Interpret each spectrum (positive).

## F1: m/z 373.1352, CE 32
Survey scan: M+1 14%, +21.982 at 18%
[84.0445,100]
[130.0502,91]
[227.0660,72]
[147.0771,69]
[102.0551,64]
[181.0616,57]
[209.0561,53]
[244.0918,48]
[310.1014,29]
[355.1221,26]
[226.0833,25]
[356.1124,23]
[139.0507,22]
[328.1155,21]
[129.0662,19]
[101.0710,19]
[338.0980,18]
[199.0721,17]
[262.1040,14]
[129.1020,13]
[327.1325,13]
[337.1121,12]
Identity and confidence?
C14H21N4O8+; most likely C14H20N4O8 as [M+H]+. No structure assigned. Retention time: 84 s.
Peak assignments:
- m/z 84.0445 C4H6NO+
- m/z 101.0710 C4H9N2O+
- m/z 102.0551 C4H8NO2+
- m/z 129.0662 C5H9N2O2+
- m/z 129.1020 C6H13N2O+
- m/z 130.0502 C5H8NO3+
- m/z 139.0507 C6H7N2O2+
- m/z 147.0771 C5H11N2O3+
- m/z 181.0616 C8H9N2O3+
- m/z 199.0721 C8H11N2O4+
- m/z 209.0561 C9H9N2O4+
- m/z 226.0833 C9H12N3O4+
- m/z 227.0660 C9H11N2O5+
- m/z 262.1040 C9H16N3O6+
- m/z 338.0980 C14H16N3O7+ (H2O + NH3 lost)
Chance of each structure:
- NC(=O)CCC(NC(=O)C(CC(=O)O)NC(=O)C1CCC(=O)N1)C(=O)O as [M+H]+ (in silico) (0.08)
- Glu-Asp-Gln, NC(=O)CCC(NC(=O)C(CC(=O)O)NC(=O)C(N)CCC(=O)O)C(=O)O as [M+H-H2O]+ (0.06)
- something else (0.86)

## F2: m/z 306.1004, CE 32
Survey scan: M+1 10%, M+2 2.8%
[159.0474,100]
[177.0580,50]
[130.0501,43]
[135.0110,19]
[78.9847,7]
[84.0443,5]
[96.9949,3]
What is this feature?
C12H20NO6S+ fits the precursor and fragments; [M+H]+ of C12H19NO6S. Structure not assigned. Retention time: 85 s.
Peak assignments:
- m/z 78.9847 CH3O2S+
- m/z 84.0443 C4H6NO+
- m/z 130.0501 C5H8NO3+
- m/z 135.0110 C4H7O3S+
- m/z 159.0474 C7H11O2S+
- m/z 177.0580 C7H13O3S+

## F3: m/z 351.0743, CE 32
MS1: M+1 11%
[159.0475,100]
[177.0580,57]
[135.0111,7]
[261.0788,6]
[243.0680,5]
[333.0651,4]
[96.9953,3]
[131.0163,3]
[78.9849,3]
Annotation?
The ion is best explained as C13H19O9S+. Retention time: 85 s.
Peak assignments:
- m/z 135.0111 C4H7O3S+
- m/z 159.0475 C7H11O2S+
- m/z 177.0580 C7H13O3S+
- m/z 243.0680 C11H15O4S+
- m/z 261.0788 C11H17O5S+ (C2H2O4 lost)

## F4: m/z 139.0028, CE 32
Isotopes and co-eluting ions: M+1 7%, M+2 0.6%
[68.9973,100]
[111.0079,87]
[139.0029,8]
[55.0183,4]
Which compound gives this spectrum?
Ion formula C6H3O4+; adduct and structure open. Retention time: 86 s.
Peak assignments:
- m/z 68.9973 C3HO2+ (C3H2O2 lost)
- m/z 111.0079 C5H3O3+ (CO lost)
- m/z 139.0029 C6H3O4+ (precursor)
Chance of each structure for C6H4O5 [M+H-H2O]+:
- 2-hydroxy-6-oxopyran-4-carboxylic acid, O=C(O)c1cc(O)oc(=O)c1 (0.05)
- 4-hydroxy-6-oxopyran-3-carboxylic acid, O=C(O)c1coc(=O)cc1O (0.05)
- 4-hydroxy-6-oxopyran-2-carboxylic acid, O=C(O)c1cc(O)cc(=O)o1 (0.04)
- something else (0.86)

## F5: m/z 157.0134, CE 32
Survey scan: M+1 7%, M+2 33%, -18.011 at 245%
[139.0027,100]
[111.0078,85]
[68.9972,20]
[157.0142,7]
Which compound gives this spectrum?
C6H5O5+; most likely C6H4O5 as [M+H]+. No structure assigned. Retention time: 86 s.
Peak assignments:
- m/z 68.9972 C3HO2+ (C3H4O3 lost)
- m/z 111.0078 C5H3O3+ (CH2O2 lost)
- m/z 157.0142 C6H5O5+ (precursor)
Chance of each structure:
- 2-hydroxy-6-oxopyran-4-carboxylic acid, O=C(O)c1cc(O)oc(=O)c1 as [M+H]+ (0.10)
- Citric acid, O=C(O)CC(O)(CC(=O)O)C(=O)O as [M+H-2H2O]+ (0.08)
- 4-hydroxy-6-oxopyran-3-carboxylic acid, O=C(O)c1coc(=O)cc1O as [M+H]+ (0.07)
- something else (0.75)

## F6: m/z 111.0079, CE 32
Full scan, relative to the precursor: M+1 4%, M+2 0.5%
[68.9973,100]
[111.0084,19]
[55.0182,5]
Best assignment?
Ion formula C5H3O3+; adduct and structure open. Retention time: 87 s.
Peak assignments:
- m/z 55.0182 C3H3O+ (C2O2 lost)
- m/z 68.9973 C3HO2+ (C2H2O lost)
- m/z 111.0084 C5H3O3+ (precursor)

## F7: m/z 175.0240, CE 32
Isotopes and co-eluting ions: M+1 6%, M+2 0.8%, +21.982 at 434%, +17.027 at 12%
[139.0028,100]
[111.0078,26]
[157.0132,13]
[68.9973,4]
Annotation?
C6H7O6+; most likely C6H6O6 as [M+H]+. No structure assigned. Retention time: 87 s.
Peak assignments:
- m/z 68.9973 C3HO2+
- m/z 111.0078 C5H3O3+ (CH2O2 + H2O lost)
- m/z 157.0132 C6H5O5+ (H2O lost)
Chance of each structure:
- Aconitic acid, O=C(O)C=C(CC(=O)O)C(=O)O as [M+H]+ (0.44)
- 3,4-dihydroxyhexa-2,4-dienedioic acid, O=C(O)C=C(O)C(O)=CC(=O)O as [M+H]+ (0.18)
- Citric acid, O=C(O)CC(O)(CC(=O)O)C(=O)O as [M+H-H2O]+ (0.15)
- 4,5,6-trihydroxycyclohexane-1,2,3-trione, O=C1C(=O)C(O)C(O)C(O)C1=O as [M+H]+ (0.04)
- something else (0.19)

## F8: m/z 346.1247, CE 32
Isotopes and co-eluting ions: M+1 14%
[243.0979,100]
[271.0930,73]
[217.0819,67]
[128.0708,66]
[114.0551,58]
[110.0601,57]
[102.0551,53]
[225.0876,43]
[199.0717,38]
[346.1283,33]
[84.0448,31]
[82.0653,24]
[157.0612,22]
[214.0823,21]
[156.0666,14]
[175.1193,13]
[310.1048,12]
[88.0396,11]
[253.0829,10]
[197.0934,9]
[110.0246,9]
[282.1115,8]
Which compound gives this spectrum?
Ion formula C13H20N3O8+; adduct and structure open. Retention time: 88 s.
Peak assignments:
- m/z 82.0653 C5H8N+
- m/z 84.0448 C4H6NO+
- m/z 88.0396 C3H6NO2+
- m/z 102.0551 C4H8NO2+
- m/z 110.0246 C5H4NO2+
- m/z 110.0601 C6H8NO+
- m/z 114.0551 C5H8NO2+
- m/z 128.0708 C6H10NO2+
- m/z 156.0666 C7H10NO3+
- m/z 157.0612 C6H9N2O3+
- m/z 199.0717 C8H11N2O4+
- m/z 214.0823 C8H12N3O4+
- m/z 217.0819 C8H13N2O5+
- m/z 225.0876 C10H13N2O4+
- m/z 243.0979 C10H15N2O5+
- m/z 253.0829 C11H13N2O5+ (C2H7NO3 lost)
- m/z 271.0930 C11H15N2O6+ (C2H5NO2 lost)
- m/z 310.1048 C13H16N3O6+ (2 H2O lost)
- m/z 346.1283 C13H20N3O8+ (precursor)

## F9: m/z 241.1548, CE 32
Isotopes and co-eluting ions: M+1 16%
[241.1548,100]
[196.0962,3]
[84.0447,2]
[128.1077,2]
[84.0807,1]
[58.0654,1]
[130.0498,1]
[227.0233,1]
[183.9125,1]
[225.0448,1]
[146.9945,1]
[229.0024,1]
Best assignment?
Ion formula C12H21N2O3+; adduct and structure open. Retention time: 88 s.
Peak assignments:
- m/z 58.0654 C3H8N+
- m/z 84.0447 C4H6NO+
- m/z 84.0807 C5H10N+
- m/z 128.1077 C7H14NO+
- m/z 130.0498 C5H8NO3+
- m/z 196.0962 C10H14NO3+ (C2H7N lost)
- m/z 241.1548 C12H21N2O3+ (precursor)

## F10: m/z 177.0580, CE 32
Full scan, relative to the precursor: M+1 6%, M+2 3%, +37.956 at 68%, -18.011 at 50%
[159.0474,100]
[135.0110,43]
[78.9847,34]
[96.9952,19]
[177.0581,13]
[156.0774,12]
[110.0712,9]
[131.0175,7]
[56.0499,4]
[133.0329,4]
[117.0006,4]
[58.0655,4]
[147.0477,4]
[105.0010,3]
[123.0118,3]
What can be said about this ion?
Tentative composition C7H13O3S+. Retention time: 89 s.
Peak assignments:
- m/z 78.9847 CH3O2S+ (C6H10O lost)
- m/z 96.9952 CH5O3S+ (C6H8 lost)
- m/z 117.0006 C4H5O2S+ (C3H8O lost)
- m/z 135.0110 C4H7O3S+ (C3H6 lost)
- m/z 159.0474 C7H11O2S+ (H2O lost)
- m/z 177.0581 C7H13O3S+ (precursor)

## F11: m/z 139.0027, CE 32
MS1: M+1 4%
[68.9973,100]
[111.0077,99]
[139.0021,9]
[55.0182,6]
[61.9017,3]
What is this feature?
Ion formula C6H3O4+; adduct and structure open. Retention time: 90 s.
Peak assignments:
- m/z 55.0182 C3H3O+ (C3O3 lost)
- m/z 68.9973 C3HO2+ (C3H2O2 lost)
- m/z 111.0077 C5H3O3+ (CO lost)
- m/z 139.0021 C6H3O4+ (precursor)
Chance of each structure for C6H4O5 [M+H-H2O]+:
- 2-hydroxy-6-oxopyran-4-carboxylic acid, O=C(O)c1cc(O)oc(=O)c1 (0.05)
- 4-hydroxy-6-oxopyran-3-carboxylic acid, O=C(O)c1coc(=O)cc1O (0.05)
- 4-hydroxy-6-oxopyran-2-carboxylic acid, O=C(O)c1cc(O)cc(=O)o1 (0.04)
- something else (0.86)

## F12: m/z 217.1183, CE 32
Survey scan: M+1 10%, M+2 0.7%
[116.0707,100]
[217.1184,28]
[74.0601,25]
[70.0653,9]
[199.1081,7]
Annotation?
Neutral formula C9H16N2O4 ([M+H]+); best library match H-thr-pro-oh, SMILES CC(O)C(N)C(=O)N1CCCC1C(=O)O. Retention time: 90 s.
Peak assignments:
- m/z 70.0653 C4H8N+ pyrrolinium (proline/pyrrolidine immonium)
- m/z 74.0601 C3H8NO+
- m/z 116.0707 C5H10NO2+ from *N1CCCC1C(=O)O
- m/z 199.1081 C9H15N2O3+ (H2O lost)
- m/z 217.1184 C9H17N2O4+ (precursor)

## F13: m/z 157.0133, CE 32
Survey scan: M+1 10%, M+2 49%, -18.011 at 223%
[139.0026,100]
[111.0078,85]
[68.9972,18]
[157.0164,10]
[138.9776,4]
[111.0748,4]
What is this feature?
Ion formula C6H5O5+; adduct and structure open. Retention time: 90 s.
Peak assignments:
- m/z 68.9972 C3HO2+ (C3H4O3 lost)
- m/z 111.0078 C5H3O3+ (CH2O2 lost)

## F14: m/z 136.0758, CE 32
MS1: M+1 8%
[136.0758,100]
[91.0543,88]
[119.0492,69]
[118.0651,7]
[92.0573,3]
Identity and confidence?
Ion formula C8H10NO+; adduct and structure open. Possibly formed in the source. Retention time: 90 s.
Peak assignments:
- m/z 91.0543 C7H7+ (CH3NO lost)
- m/z 118.0651 C8H8N+ (H2O lost)
- m/z 119.0492 C8H7O+ (NH3 lost)
- m/z 136.0758 C8H10NO+ (precursor)

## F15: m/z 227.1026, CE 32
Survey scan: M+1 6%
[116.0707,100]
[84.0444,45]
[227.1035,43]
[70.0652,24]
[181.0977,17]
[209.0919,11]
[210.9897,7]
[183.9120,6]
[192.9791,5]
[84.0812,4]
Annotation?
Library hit: PyroGlu-Pro; C10H14N2O4; [M+H]+; O=C1CCC(C(=O)N2CCCC2C(=O)O)N1. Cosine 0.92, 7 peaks. Retention time: 91 s.
Peak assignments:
- m/z 70.0652 C4H8N+ pyrrolinium (proline/pyrrolidine immonium)
- m/z 84.0444 C4H6NO+ from *C1CCC(=O)N1
- m/z 84.0812 C5H10N+
- m/z 116.0707 C5H10NO2+
- m/z 181.0977 C9H13N2O2+ (CH2O2 lost)
- m/z 209.0919 C10H13N2O3+ (H2O lost)
- m/z 227.1035 C10H15N2O4+ (precursor)

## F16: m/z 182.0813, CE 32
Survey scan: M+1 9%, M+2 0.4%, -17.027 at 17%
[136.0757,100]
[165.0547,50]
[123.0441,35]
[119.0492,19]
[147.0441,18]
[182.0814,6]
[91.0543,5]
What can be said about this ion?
Level 2: Tyrosine | C9H11NO3 | [M+H]+ | NC(Cc1ccc(O)cc1)C(=O)O. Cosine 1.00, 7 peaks. Retention time: 92 s.
Peak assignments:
- m/z 91.0543 C7H7+ (C2H5NO3 lost)
- m/z 119.0492 C8H7O+ (CH5NO2 lost)
- m/z 123.0441 C7H7O2+ (C2H5NO lost)
- m/z 136.0757 C8H10NO+ (CH2O2 lost)
- m/z 147.0441 C9H7O2+ (H2O + NH3 lost)
- m/z 165.0547 C9H9O3+ (NH3 lost)
- m/z 182.0814 C9H12NO3+ (precursor)

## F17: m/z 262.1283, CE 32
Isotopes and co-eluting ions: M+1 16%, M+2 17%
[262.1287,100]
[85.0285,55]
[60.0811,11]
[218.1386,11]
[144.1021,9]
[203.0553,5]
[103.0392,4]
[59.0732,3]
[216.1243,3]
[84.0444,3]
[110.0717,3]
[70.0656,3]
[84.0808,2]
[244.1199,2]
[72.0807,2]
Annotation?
Lipid: CAR 4:1;O2 (C11H19NO6, [M+H]+). Only the carbons, unsaturation and extra oxygens of the chain are known. Retention time: 93 s.
Peak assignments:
- m/z 60.0811 C3H10N+
- m/z 70.0656 C4H8N+
- m/z 84.0444 C4H6NO+
- m/z 85.0285 C4H5O2+
- m/z 103.0392 C4H7O3+
- m/z 144.1021 C7H14NO2+
- m/z 203.0553 C8H11O6+ (C3H9N lost)
- m/z 218.1386 C10H20NO4+ (CO2 lost)
- m/z 262.1287 C11H20NO6+ (precursor)

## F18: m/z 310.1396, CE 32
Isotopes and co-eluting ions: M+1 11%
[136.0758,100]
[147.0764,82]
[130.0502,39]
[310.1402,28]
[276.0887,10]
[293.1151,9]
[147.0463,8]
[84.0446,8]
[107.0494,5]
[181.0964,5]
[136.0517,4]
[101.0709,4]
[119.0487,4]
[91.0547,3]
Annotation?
Ion formula C14H20N3O5+; adduct and structure open. Retention time: 93 s.
Peak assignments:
- m/z 84.0446 C4H6NO+
- m/z 101.0709 C4H9N2O+
- m/z 107.0494 C7H7O+
- m/z 119.0487 C8H7O+
- m/z 130.0502 C5H8NO3+
- m/z 136.0758 C8H10NO+
- m/z 147.0764 C5H11N2O3+
- m/z 181.0964 C9H13N2O2+
- m/z 310.1402 C14H20N3O5+ (precursor)

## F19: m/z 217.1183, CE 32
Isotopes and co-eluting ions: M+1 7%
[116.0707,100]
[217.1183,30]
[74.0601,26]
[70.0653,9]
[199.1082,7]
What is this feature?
[M+H]+ of H-thr-pro-oh (C9H16N2O4); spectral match. CC(O)C(N)C(=O)N1CCCC1C(=O)O No standard was run, so an isomer is possible. Retention time: 93 s.
Peak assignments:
- m/z 70.0653 C4H8N+ pyrrolinium (proline/pyrrolidine immonium)
- m/z 74.0601 C3H8NO+
- m/z 116.0707 C5H10NO2+ from *N1CCCC1C(=O)O
- m/z 199.1082 C9H15N2O3+ (H2O lost)
- m/z 217.1183 C9H17N2O4+ (precursor)

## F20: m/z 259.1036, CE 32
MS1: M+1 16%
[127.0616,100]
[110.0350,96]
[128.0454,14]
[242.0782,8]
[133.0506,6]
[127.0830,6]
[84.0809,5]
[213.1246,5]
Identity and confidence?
C9H14N4O5, seen as [M+H]+. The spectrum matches Acadesine, N=C(O)c1ncn(C2OC(CO)C(O)C2O)c1N (MSI level 2). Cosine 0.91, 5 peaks. Retention time: 94 s.
Peak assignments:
- m/z 110.0350 C4H4N3O+
- m/z 127.0616 C4H7N4O+ from *n1cnc(C(=N)O)c1N
- m/z 128.0454 C4H6N3O2+
- m/z 242.0782 C9H12N3O5+ (NH3 lost)

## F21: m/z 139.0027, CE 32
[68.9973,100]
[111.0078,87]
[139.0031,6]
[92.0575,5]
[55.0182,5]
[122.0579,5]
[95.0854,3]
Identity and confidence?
Ion formula C6H3O4+; adduct and structure open. Retention time: 94 s.
Peak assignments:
- m/z 55.0182 C3H3O+ (C3O3 lost)
- m/z 68.9973 C3HO2+ (C3H2O2 lost)
- m/z 111.0078 C5H3O3+ (CO lost)
- m/z 139.0031 C6H3O4+ (precursor)
Chance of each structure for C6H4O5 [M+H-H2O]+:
- 2-hydroxy-6-oxopyran-4-carboxylic acid, O=C(O)c1cc(O)oc(=O)c1 (0.05)
- 4-hydroxy-6-oxopyran-3-carboxylic acid, O=C(O)c1coc(=O)cc1O (0.05)
- 4-hydroxy-6-oxopyran-2-carboxylic acid, O=C(O)c1cc(O)cc(=O)o1 (0.04)
- something else (0.86)

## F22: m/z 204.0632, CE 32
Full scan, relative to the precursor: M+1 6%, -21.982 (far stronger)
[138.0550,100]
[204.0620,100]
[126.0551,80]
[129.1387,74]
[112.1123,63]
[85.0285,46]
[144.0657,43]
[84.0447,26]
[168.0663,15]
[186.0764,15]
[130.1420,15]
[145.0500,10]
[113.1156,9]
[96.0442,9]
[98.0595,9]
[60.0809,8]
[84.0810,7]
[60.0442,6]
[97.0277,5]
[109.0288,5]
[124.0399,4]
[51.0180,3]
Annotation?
Ion formula C9H11NNaO3+; adduct and structure open. Another ion of the same compound would help confirm this. Retention time: 95 s.
Peak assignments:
- m/z 60.0442 C2H6NO+
- m/z 84.0447 C4H6NO+
- m/z 84.0810 C5H10N+
- m/z 85.0285 C4H5O2+
- m/z 96.0442 C5H6NO+
- m/z 97.0277 C5H5O2+
- m/z 98.0595 C5H8NO+
- m/z 109.0288 C6H5O2+ (C3H6NNaO lost)
- m/z 124.0399 C6H6NO2+ (C3H5NaO lost)
- m/z 126.0551 C6H8NO2+ (C3H3NaO lost)
- m/z 138.0550 C7H8NO2+ (C2H3NaO lost)
- m/z 144.0657 C6H10NO3+ (C3HNa lost)
- m/z 168.0663 C8H10NO3+ (CHNa lost)
- m/z 204.0620 C9H11NNaO3+ (precursor)

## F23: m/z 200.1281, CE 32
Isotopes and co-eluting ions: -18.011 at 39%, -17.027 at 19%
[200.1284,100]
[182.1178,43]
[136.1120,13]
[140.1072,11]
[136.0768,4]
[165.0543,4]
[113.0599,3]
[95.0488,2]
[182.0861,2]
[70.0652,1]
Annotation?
C10H18NO3+; most likely C10H17NO3 as [M+H]+. No structure assigned. Retention time: 95 s.
Peak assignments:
- m/z 95.0488 C6H7O+
- m/z 113.0599 C6H9O2+ (C4H9NO lost)
- m/z 136.0768 C8H10NO+ (C2H8O2 lost)
- m/z 136.1120 C9H14N+ (CH2O2 + H2O lost)
- m/z 140.1072 C8H14NO+ (C2H4O2 lost)
- m/z 182.1178 C10H16NO2+ (H2O lost)
- m/z 200.1284 C10H18NO3+ (precursor)
Chance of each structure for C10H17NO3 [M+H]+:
- O=C(O)CC1(O)CCN2CCCC2C1 (0.15)
- something else (0.85)

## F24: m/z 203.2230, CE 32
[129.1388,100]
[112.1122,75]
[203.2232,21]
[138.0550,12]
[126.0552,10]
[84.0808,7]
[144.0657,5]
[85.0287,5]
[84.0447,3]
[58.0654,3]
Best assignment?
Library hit: Spermine; C10H26N4; [M+H]+; NCCCNCCCCNCCCN. No standard was run, so an isomer is possible. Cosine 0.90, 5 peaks. Retention time: 96 s.
Peak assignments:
- m/z 58.0654 C3H8N+
- m/z 84.0808 C5H10N+
- m/z 129.1388 C7H17N2+ from *CCCCNCCCN
- m/z 203.2232 C10H27N4+ (precursor)

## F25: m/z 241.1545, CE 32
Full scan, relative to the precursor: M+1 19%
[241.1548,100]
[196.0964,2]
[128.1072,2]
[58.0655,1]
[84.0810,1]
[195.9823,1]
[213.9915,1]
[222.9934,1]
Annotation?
Ion formula C12H21N2O3+; adduct and structure open. Retention time: 97 s.
Peak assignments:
- m/z 58.0655 C3H8N+
- m/z 84.0810 C5H10N+
- m/z 128.1072 C7H14NO+
- m/z 196.0964 C10H14NO3+ (C2H7N lost)
- m/z 241.1548 C12H21N2O3+ (precursor)
Chance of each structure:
- N,N-dimethyl-prolyl-proline, C[N+]1(C)CCCC1C(=O)N1CCCC1C(=O)O as [M]+ (0.30)
- CN(C)CCC=CC(=O)N1CCCC1C(=O)O as [M+H]+ (in silico) (0.03)
- something else (0.67)

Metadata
MS platform: Thermo Q Exactive HF-X Orbitrap
Run type: pooled QC
Sample: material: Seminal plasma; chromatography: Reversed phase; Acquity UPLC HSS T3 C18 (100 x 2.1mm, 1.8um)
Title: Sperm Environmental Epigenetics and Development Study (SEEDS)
